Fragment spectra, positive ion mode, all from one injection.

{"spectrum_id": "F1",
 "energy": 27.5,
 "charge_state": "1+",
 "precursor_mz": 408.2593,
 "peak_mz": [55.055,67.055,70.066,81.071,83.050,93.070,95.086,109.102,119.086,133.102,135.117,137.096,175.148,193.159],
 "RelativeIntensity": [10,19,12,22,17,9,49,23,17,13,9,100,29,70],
 "assignment": ["C4H7+","C5H7+","","C6H9+","C5H7O+","C7H9+","C7H11+","C8H13+","C9H11+","C10H13+","C10H15+","C9H13O+","C13H19+","C13H21O+"]}
Likely formula C19H34O8 ([M+NH4]+, ion C19H38NO8+).

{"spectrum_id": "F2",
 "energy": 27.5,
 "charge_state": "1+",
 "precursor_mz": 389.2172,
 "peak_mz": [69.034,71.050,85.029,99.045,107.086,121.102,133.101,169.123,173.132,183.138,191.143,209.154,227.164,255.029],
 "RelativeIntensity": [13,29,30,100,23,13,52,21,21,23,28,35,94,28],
 "assignment": ["C4H5O+","C4H7O+","C4H5O2+","C5H7O2+","C8H11+","C9H13+","C10H13+","C10H17O2+","C13H17+","C11H19O2+","C13H19O+","C13H21O2+","C13H23O3+",""]}
Likely formula C19H32O8 ([M+H]+, ion C19H33O8+).

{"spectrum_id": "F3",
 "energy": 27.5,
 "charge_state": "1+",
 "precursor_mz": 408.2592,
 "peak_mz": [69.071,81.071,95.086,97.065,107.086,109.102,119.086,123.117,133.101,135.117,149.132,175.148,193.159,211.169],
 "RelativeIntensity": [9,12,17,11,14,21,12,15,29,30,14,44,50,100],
 "assignment": ["C5H9+","C6H9+","C7H11+","C6H9O+","C8H11+","C8H13+","C9H11+","C9H15+","C10H13+","C10H15+","C11H17+","C13H19+","C13H21O+","C13H23O2+"]}
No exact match. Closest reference: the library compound, CC(=O)CCC1=C(C)C(OC2OC(CO)C(O)C(O)C2O)C(O)CC1(C)C ([M+NH4]+ 406.2435), shifted by +2.0157 (+H2). So [M+NH4]+ of C19H34O8. The formula is firmer than the structure.

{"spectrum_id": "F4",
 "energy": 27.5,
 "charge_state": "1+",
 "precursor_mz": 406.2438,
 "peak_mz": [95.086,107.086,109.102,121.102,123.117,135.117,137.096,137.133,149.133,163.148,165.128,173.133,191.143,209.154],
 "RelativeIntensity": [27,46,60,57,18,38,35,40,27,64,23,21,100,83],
 "assignment": ["C7H11+","C8H11+","C8H13+","C9H13+","C9H15+","C10H15+","C9H13O+","C10H17+","C11H17+","C12H19+","C11H17O+","C13H17+","C13H19O+","C13H21O2+"]}
Likely formula C19H32O8 ([M+NH4]+, ion C19H36NO8+).

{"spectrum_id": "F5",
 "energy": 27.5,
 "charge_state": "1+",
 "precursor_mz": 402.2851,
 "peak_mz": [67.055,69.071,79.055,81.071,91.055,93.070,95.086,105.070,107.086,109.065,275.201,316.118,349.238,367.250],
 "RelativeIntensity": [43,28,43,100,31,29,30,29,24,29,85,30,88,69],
 "assignment": ["C5H7+","C5H9+","C6H7+","C6H9+","C7H7+","C7H9+","C7H11+","C8H9+","C8H11+","C7H9O+","C18H27O2+","","C21H33O4+ (2 H2O + NH3 lost)","C21H35O5+ (H2O + NH3 lost)"]}
Likely formula C21H36O6 ([M+NH4]+, ion C21H40NO6+).

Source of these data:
Species named by the depositors: Macadamia ternifolia
Acquired on: Q Exactive
Dataset: Reference metabolome of Macadamia ternifolia, several tissues, redundant spectra removed
